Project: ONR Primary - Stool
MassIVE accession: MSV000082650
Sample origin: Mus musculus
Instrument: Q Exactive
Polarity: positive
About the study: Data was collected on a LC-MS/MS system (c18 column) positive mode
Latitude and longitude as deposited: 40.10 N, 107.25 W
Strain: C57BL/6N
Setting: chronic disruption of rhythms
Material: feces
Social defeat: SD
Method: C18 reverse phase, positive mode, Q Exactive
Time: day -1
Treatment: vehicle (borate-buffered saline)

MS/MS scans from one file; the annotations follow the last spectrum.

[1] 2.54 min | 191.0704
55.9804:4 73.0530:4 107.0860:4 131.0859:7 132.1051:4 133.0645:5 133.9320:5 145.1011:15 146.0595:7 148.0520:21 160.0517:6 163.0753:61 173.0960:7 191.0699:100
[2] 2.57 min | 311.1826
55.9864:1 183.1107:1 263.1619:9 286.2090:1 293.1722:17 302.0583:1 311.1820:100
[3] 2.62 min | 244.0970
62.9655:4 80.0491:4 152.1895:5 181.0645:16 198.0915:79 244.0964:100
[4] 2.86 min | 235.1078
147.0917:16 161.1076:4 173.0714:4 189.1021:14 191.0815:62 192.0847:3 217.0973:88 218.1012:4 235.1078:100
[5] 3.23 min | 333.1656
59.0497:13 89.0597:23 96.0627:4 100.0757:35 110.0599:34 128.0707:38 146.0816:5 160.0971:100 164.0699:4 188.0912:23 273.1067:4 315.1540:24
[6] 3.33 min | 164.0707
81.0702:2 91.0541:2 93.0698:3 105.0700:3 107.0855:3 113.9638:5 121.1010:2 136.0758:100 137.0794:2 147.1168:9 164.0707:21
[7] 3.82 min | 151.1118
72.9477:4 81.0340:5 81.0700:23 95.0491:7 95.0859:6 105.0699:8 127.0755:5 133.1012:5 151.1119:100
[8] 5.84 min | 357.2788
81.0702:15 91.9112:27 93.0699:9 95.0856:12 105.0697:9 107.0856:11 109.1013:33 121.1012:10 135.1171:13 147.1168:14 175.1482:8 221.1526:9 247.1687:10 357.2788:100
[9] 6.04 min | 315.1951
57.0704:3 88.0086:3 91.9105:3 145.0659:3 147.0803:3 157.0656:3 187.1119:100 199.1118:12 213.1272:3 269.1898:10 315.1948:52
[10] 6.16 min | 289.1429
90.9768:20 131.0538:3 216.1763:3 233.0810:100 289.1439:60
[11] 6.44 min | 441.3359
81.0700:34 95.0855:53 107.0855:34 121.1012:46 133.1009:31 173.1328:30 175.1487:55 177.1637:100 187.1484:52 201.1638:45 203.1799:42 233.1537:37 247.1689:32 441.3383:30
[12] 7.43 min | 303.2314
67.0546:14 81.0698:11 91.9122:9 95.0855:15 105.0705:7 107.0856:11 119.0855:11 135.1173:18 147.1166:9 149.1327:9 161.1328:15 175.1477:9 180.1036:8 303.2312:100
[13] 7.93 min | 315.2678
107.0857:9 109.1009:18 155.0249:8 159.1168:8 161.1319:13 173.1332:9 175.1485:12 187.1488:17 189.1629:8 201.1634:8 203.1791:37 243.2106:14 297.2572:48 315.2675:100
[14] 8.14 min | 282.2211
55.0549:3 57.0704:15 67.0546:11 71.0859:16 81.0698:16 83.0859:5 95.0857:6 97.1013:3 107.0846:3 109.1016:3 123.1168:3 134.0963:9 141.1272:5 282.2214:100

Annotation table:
1 (191.0704): 3,4-Dimethoxycinnamic acid, COc1ccc(C=CC(=O)O)cc1OC; C11H12O4, [M+H-H2O]+. No standard was run. Class: Cinnamic acids and derivatives. (p = 0.91).
Assigned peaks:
- 107.0860 = C8H11+ loss of C3O3
- 133.0645 = C9H9O+ loss of C2H2O2
- 148.0520 = C9H8O2+•
- 163.0753 = C10H11O2+ loss of CO
- 191.0699 = precursor
Structure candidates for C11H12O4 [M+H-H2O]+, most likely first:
- 3,4-Dimethoxycinnamic acid, COc1ccc(C=CC(=O)O)cc1OC (91%)
- other (9%)
2 (311.1826): Composition C15H28NaO5+; not identified further. (p = 0.90).
Assigned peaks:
- 263.1619 = C14H24NaO3+ loss of CH4O2
- 293.1722 = C15H26NaO4+ loss of H2O
- 311.1820 = precursor
3 (244.0970): Ion C14H14NO3+, likely [M+H]+ of C14H13NO3; structure open.
Assigned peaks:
- 80.0491 = C5H6N+
- 181.0645 = C13H9O+ loss of CH5NO2
- 198.0915 = C13H12NO+ loss of CH2O2
- 244.0964 = precursor
4 (235.1078): Composition C12H15N2O3+; not identified further.
Assigned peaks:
- 147.0917 = C9H11N2+ loss of C3H4O3
- 161.1076 = C10H13N2+ loss of C2H2O3
- 173.0714 = C10H9N2O+ loss of C2H6O2
- 189.1021 = C11H13N2O+ loss of CH2O2
- 191.0815 = C10H11N2O2+ loss of C2H4O
- 217.0973 = C12H13N2O2+ loss of H2O
- 235.1078 = precursor
5 (333.1656): Ion C14H25N2O7+, likely [M+H]+ of C14H24N2O7; structure open. Class: Carboxylic acids and derivatives.
Assigned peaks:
- 59.0497 = C3H7O+
- 89.0597 = C4H9O2+
- 100.0757 = C5H10NO+
- 110.0599 = C6H8NO+
- 128.0707 = C6H10NO2+
- 146.0816 = C6H12NO3+
- 160.0971 = C7H14NO3+
- 188.0912 = C8H14NO4+
- 315.1540 = C14H23N2O6+ loss of H2O
6 (164.0707): Composition C9H10NO2+; not identified further.
Assigned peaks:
- 136.0758 = C8H10NO+ loss of CO
- 164.0707 = precursor
7 (151.1118): Composition C10H15O+; not identified further. (p = 1.00).
Assigned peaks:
- 81.0340 = C5H5O+ loss of C5H10
- 81.0700 = C6H9+ loss of C4H6O
- 95.0491 = C6H7O+ loss of C4H8
- 95.0859 = C7H11+ loss of C3H4O
- 105.0699 = C8H9+ loss of C2H6O
- 133.1012 = C10H13+ loss of H2O
- 151.1119 = precursor
8 (357.2788): Composition C24H37O2+; not identified further. Class: Steroids and steroid derivatives. (p = 0.98).
Assigned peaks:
- 81.0702 = C6H9+
- 93.0699 = C7H9+
- 95.0856 = C7H11+
- 105.0697 = C8H9+
- 107.0856 = C8H11+
- 109.1013 = C8H13+
- 121.1012 = C9H13+
- 135.1171 = C10H15+
- 147.1168 = C11H15+
- 175.1482 = C13H19+
- 247.1687 = C16H23O2+
- 357.2788 = precursor
Structure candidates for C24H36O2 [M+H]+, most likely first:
- 5beta-Chola-7,9(11)-dien-24-oic Acid, CC(CCC(=O)O)C1CCC2C3=CCC4CCCCC4(C)C3=CCC21C (16%)
- other (84%)
9 (315.1951): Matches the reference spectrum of 1,4a-dimethyl-9-oxo-7-propan-2-yl-3,4,10,10a-tetrahydro-2H-phenanthrene-1-carboxylic acid. Formula C20H26O3, ion [M+H]+, structure CC(C)c1ccc2c(c1)C(=O)CC1C(C)(C(=O)O)CCCC21C. Belongs to Lipids and lipid-like molecules > Prenol lipids.
Assigned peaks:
- 147.0803 = C10H11O+
- 187.1119 = C13H15O+
- 199.1118 = C14H15O+
- 213.1272 = C15H17O+
- 269.1898 = C19H25O+ loss of CH2O2
- 315.1948 = precursor
10 (289.1429): Composition C17H21O4+; not identified further.
Assigned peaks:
- 233.0810 = C13H13O4+ loss of C4H8
- 289.1439 = precursor
Structure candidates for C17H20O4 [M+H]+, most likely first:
- CCCc1cc(=O)oc2cc(O)c3c(c12)OC(C)(C)CC3 (11%)
- 2,6-dimethoxy-5-methyl-3-(3-methylbut-2-enyl)chromen-4-one, COc1ccc2oc(OC)c(CC=C(C)C)c(=O)c2c1C (7%)
- CCc1cc(=O)oc2c3c(cc(OC)c12)OC(C)(C)CC3 (6%)
- other (76%)
11 (441.3359): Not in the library, but it fragments like Betulonic acid (C=C(C)C1CCC2(C(=O)O)CCC3(C)C(CCC4C5(C)CCC(=O)C(C)(C)C5CCC43C)C12) offset by -14.0157 = -CH2. Formula C29H44O3, [M+H]+. The link is tentative.
Assigned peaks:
- 81.0700 = C6H9+
- 95.0855 = C7H11+
- 107.0855 = C8H11+
- 121.1012 = C9H13+
- 133.1009 = C10H13+
- 173.1328 = C13H17+
- 175.1487 = C13H19+
- 177.1637 = C13H21+
- 187.1484 = C14H19+
- 201.1638 = C15H21+
- 203.1799 = C15H23+
- 233.1537 = C15H21O2+
- 441.3383 = precursor
12 (303.2314): Composition C20H31O2+; not identified further. Class: Fatty Acyls.
Assigned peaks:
- 67.0546 = C5H7+
- 81.0698 = C6H9+
- 95.0855 = C7H11+
- 105.0705 = C8H9+
- 107.0856 = C8H11+
- 119.0855 = C9H11+
- 135.1173 = C10H15+
- 147.1166 = C11H15+
- 149.1327 = C11H17+
- 161.1328 = C12H17+
- 175.1477 = C13H19+
- 303.2312 = precursor
13 (315.2678): Composition C22H35O+; not identified further. Class: Steroids and steroid derivatives. (p = 1.00).
Assigned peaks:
- 107.0857 = C8H11+
- 109.1009 = C8H13+
- 159.1168 = C12H15+
- 161.1319 = C12H17+
- 173.1332 = C13H17+
- 175.1485 = C13H19+
- 187.1488 = C14H19+
- 189.1629 = C14H21+
- 201.1634 = C15H21+
- 203.1791 = C15H23+
- 243.2106 = C18H27+ loss of C4H8O
- 297.2572 = C22H33+ loss of H2O
- 315.2675 = precursor
14 (282.2211): Composition C20H28N+; not identified further. (p = 0.99).
Assigned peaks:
- 55.0549 = C4H7+
- 57.0704 = C4H9+
- 67.0546 = C5H7+
- 71.0859 = C5H11+
- 81.0698 = C6H9+
- 83.0859 = C6H11+
- 95.0857 = C7H11+
- 97.1013 = C7H13+
- 107.0846 = C8H11+
- 109.1016 = C8H13+
- 123.1168 = C9H15+
- 134.0963 = C9H12N+
- 282.2214 = precursor
